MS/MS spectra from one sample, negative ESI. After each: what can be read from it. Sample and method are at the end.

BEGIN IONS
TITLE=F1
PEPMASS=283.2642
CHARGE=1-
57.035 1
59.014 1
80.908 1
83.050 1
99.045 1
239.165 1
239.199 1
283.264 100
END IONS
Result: Assigned ions: 99.045 C5H7O2-, 83.050 C5H7O-, 59.014 C2H3O2-, 57.035 C3H5O-. Ion formula C18H35O2-; adduct and structure open. Likely class: Fatty Acyls. May be an in-source fragment. Confidence 1.00. Observed at 717 s. Collision energy 30.

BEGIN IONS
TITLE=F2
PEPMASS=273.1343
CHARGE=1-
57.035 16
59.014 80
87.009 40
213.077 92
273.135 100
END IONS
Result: Ion formula C13H21O6-; adduct and structure open. Confidence 1.00. Observed at 717 s. Collision energy 30.

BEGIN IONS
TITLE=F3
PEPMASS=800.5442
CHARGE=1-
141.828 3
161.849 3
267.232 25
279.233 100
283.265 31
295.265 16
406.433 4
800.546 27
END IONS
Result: Ion formula C43H79NO10P-; adduct and structure open. Another ion of the same compound would help confirm this. Confidence 0.98. Observed at 717 s. Collision energy 30.

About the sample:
Species: Caenorhabditis elegans
Instrument: Thermo Orbitrap ID-X Tribrid
Genotype: osm-8(dr170) mutant
Medium: NGM plates with OP50, 51 mM NaCl
Time: day 1 adult
Material: whole worms (day 1 adults)
Method: negative mode lipidomics, C18
Run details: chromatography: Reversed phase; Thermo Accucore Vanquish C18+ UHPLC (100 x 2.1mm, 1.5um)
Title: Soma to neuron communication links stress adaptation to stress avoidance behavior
